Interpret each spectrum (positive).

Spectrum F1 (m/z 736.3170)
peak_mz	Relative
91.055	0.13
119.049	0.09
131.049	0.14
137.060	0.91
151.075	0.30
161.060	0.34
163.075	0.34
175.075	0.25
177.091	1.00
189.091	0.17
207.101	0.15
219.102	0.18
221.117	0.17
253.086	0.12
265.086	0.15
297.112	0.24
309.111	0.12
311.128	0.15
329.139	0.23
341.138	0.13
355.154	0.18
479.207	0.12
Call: Ion C36H50NO15+, likely [M+NH4]+ of C36H46O15; structure open. CE 27.5.

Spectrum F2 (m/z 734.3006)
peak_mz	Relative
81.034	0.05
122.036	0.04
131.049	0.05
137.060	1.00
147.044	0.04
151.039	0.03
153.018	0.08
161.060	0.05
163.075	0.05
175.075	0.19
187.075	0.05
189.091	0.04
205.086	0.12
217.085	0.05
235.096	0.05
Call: Ion C36H48NO15+, likely [M+NH4]+ of C36H44O15; structure open. CE 27.5.

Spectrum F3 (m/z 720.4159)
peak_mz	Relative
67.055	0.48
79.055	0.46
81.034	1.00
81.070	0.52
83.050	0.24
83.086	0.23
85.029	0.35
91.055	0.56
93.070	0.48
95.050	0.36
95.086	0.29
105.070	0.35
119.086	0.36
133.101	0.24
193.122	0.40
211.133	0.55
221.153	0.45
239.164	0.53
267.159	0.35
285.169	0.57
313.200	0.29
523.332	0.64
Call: Assigned ions: 285.169 C15H25O5+, 239.164 C14H23O3+, 211.133 C12H19O3+, 91.055 C7H7+, 81.070 C6H9+, 81.034 C5H5O+. Ion formula C35H62NO14+; adduct and structure open. CE 27.5.

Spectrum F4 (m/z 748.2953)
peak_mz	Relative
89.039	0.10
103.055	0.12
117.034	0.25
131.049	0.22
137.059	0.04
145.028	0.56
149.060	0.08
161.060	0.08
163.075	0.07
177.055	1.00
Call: Ion C40H46NO13+, likely [M+NH4]+ of C40H42O13; structure open. CE 27.5.
Chance of each structure for C40H42O13 [M+NH4]+: Erythro-carolignan E, COc1cc(C=CC(=O)OCCCc2ccc(OC(COC(=O)C=Cc3ccc(O)c(OC)c3)C(O)c3ccc(O)c(OC)c3)c(OC)c2)ccc1O 49% | COc1ccc(C(O)C(COC(=O)C=Cc2ccc(O)c(OC)c2)Oc2ccc(CCCOC(=O)C=Cc3ccc(O)c(OC)c3)cc2OC)cc1O 4% | none of these 47%

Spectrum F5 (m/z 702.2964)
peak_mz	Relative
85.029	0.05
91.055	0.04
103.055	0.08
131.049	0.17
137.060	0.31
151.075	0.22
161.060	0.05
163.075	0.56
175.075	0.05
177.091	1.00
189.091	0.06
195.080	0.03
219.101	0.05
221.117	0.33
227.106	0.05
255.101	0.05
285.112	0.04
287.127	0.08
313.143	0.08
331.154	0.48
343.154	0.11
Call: Main product ions: 331.154 C19H23O5+, 177.091 C11H13O2+, 163.075 C10H11O2+. Ion C32H48NO16+, likely [M+NH4]+ of C32H44O16; structure open. Class: 2-arylbenzofuran flavonoids. CE 27.5.

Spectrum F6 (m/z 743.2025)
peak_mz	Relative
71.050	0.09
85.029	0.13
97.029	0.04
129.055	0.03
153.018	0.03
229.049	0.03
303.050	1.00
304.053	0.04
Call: Assigned ions: 303.050 C15H11O7+, 85.029 C4H5O2+, 71.050 C4H7O+. Ion formula C32H39O20+; adduct and structure open. CE 27.5.

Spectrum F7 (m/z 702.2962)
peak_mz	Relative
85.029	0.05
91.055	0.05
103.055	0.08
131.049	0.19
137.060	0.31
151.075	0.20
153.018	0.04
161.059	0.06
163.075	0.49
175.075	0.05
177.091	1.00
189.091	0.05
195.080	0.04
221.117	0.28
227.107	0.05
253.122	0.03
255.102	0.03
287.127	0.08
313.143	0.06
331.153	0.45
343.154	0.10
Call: Ion C32H48NO16+, likely [M+NH4]+ of C32H44O16; structure open. CE 27.5.

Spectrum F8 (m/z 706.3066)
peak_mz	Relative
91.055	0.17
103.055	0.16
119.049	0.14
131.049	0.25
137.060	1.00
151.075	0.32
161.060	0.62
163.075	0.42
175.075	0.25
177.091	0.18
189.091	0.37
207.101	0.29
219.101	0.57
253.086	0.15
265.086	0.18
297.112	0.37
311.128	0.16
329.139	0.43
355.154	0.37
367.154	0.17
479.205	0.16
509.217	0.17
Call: Ion C35H48NO14+, likely [M+NH4]+ of C35H44O14; structure open. CE 27.5.

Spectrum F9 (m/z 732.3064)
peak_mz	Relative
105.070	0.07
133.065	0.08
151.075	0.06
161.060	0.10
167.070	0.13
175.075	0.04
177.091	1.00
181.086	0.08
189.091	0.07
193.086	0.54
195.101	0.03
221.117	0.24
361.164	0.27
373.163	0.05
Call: Peaks explained: 361.164 C20H25O6+, 221.117 C13H17O3+, 193.086 C11H13O3+, 177.091 C11H13O2+. Ion C33H50NO17+, likely [M+NH4]+ of C33H46O17; structure open. Class: 2-arylbenzofuran flavonoids. CE 27.5.

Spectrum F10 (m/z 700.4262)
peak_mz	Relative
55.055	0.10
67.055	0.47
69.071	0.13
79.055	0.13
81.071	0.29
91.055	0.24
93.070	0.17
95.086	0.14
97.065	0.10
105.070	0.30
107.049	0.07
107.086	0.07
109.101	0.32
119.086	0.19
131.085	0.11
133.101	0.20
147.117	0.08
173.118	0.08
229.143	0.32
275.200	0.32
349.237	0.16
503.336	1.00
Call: Peaks explained: 503.336 C30H47O6+, 275.200 C18H27O2+, 229.143 C12H21O4+, 109.101 C8H13+, 105.070 C8H9+, 67.055 C5H7+. Ion C36H62NO12+, likely [M+NH4]+ of C36H58O12; structure open. CE 27.5.

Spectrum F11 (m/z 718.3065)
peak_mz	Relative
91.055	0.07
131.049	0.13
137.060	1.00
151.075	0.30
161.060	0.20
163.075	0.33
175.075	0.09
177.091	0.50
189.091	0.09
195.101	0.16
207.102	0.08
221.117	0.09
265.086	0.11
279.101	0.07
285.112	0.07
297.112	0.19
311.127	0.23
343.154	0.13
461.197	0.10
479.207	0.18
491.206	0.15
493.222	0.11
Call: Ion C36H48NO14+, likely [M+NH4]+ of C36H44O14; structure open. CE 27.5.

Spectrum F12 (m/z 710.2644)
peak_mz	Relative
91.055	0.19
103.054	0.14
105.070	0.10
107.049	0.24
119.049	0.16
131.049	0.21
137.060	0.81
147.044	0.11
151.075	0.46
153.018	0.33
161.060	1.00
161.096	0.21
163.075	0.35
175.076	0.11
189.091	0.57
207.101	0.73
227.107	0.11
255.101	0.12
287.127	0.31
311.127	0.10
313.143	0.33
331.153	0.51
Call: Main product ions: 331.153 C19H23O5+, 207.101 C12H15O3+, 189.091 C12H13O2+, 161.060 C10H9O2+, 151.075 C9H11O2+, 137.060 C8H9O2+. Ion C33H44NO16+, likely [M+NH4]+ of C33H40O16; structure open. CE 27.5.

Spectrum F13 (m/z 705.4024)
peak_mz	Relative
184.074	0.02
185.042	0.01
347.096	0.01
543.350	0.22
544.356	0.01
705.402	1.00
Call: Main product ions: 543.350 C27H52NaO9+, 347.096 C12H20NaO10+, 185.042 C6H10NaO5+. Ion C33H62NaO14+, likely [M+Na]+ of C33H62O14; structure open. CE 27.5.

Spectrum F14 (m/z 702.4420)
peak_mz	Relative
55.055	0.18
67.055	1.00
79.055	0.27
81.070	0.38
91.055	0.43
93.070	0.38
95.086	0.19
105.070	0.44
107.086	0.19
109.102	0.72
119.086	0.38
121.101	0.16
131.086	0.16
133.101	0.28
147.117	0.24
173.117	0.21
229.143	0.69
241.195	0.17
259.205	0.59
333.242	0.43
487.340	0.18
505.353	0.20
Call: Peaks explained: 259.205 C18H27O+, 229.143 C12H21O4+, 109.102 C8H13+, 67.055 C5H7+. Ion C36H64NO12+, likely [M+NH4]+ of C36H60O12; structure open. CE 27.5.

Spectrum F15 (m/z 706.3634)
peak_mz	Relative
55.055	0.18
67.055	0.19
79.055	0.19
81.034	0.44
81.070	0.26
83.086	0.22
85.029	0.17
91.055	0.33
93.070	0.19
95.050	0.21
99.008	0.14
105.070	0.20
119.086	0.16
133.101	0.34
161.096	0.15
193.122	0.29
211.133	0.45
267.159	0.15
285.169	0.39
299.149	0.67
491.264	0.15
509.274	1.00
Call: Ion C33H56NO15+, likely [M+NH4]+ of C33H52O15; structure open. CE 27.5.

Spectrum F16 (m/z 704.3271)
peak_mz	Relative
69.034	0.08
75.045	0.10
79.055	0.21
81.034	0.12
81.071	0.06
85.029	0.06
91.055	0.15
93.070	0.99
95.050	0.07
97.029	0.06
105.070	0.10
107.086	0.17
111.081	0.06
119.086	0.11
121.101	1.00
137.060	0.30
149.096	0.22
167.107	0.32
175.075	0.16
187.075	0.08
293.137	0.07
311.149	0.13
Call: Ion C36H50NO13+, likely [M+NH4]+ of C36H46O13; structure open. CE 27.5.

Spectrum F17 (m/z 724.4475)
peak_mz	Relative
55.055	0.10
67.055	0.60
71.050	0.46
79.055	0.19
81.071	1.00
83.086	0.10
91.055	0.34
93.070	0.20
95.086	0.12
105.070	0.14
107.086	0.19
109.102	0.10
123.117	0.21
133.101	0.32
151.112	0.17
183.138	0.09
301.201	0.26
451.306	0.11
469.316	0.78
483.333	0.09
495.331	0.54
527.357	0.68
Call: Ion C35H66NO14+, likely [M+NH4]+ of C35H62O14; structure open. CE 27.5.

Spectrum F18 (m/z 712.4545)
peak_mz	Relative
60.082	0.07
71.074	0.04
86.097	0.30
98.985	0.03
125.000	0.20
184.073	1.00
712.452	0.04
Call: Ion formula C38H67NO9P+; adduct and structure open. CE 27.5.

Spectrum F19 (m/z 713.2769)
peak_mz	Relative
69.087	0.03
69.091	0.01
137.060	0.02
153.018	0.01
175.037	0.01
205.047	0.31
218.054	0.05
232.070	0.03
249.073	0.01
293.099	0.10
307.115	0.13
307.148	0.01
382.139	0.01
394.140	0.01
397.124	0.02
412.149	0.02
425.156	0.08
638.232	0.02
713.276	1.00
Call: Fragment formulas: 307.115 C14H20NaO6+, 205.047 C9H10NaO4+. Ion C35H46NaO14+, likely [M+Na]+ of C35H46O14; structure open. CE 27.5.

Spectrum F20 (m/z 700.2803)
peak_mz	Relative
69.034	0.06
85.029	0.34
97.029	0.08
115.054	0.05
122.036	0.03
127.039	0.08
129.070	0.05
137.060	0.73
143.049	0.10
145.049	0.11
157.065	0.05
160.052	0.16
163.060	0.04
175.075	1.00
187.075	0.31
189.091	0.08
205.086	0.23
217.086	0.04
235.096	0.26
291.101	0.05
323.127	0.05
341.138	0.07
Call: Assigned ions: 175.075 C11H11O2+, 137.060 C8H9O2+, 85.029 C4H5O2+. Neutral formula C32H42O16 ([M+NH4]+); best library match Pinoresinol diglucoside, SMILES C1(CO)OC(Oc2ccc(C3OCC4C(c5ccc(OC6OC(CO)C(O)C(O)C6O)c(OC)c5)OCC34)cc2OC)C(O)C(O)C1O. No standard was run, so an isomer is possible. CE 27.5.

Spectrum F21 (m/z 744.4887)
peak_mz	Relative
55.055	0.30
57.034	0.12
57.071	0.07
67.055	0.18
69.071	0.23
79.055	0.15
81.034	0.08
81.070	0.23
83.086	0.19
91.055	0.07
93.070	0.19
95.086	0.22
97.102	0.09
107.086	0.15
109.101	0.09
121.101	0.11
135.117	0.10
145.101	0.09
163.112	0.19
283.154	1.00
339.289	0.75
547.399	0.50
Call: Ion C39H70NO12+, likely [M+NH4]+ of C39H66O12; structure open. CE 27.5.

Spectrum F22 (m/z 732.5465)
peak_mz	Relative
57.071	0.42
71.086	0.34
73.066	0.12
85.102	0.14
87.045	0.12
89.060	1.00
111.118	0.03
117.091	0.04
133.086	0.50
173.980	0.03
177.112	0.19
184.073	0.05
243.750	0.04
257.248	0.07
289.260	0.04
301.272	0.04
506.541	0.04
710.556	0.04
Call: Ion C36H78NO13+, likely [M+NH4]+ of C36H74O13; structure open. CE 27.5.
Chance of each structure for C36H74O13 [M+NH4]+: CCCCCCCCCCCCOCCOCCOCCOCCOCCOCCOCCOCCOCCOCCOCCOCCO 46% | none of these 54%

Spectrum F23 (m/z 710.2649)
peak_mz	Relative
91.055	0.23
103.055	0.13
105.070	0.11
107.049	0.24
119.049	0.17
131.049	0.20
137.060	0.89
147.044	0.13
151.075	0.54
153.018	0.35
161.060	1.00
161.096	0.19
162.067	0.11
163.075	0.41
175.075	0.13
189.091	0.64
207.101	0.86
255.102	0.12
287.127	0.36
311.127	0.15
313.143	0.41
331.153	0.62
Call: Ion C33H44NO16+, likely [M+NH4]+ of C33H40O16; structure open. CE 27.5.

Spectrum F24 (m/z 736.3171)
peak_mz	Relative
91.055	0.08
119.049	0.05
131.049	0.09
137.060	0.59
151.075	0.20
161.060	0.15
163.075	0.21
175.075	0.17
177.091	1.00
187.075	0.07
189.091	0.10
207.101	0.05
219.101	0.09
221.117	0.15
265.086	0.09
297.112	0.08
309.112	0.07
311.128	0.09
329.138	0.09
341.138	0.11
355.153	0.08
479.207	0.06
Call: Ion C36H50NO15+, likely [M+NH4]+ of C36H46O15; structure open. CE 27.5.

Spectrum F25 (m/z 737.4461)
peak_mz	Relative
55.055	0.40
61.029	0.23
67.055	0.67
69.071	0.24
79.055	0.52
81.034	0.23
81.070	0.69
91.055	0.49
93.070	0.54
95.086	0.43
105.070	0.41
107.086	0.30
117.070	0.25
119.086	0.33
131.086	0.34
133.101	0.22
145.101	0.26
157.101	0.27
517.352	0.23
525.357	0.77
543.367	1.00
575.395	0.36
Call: Peaks explained: 543.367 C33H51O6+, 525.357 C33H49O5+, 93.070 C7H9+, 81.070 C6H9+, 79.055 C6H7+, 67.055 C5H7+. Ion formula C40H65O12+; adduct and structure open. CE 27.5.

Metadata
Study organism: Stachyurus yunnanensis
Acquired on: Q Exactive
Dataset: Reference metabolome of Stachyurus yunnanensis, several tissues, redundant spectra removed
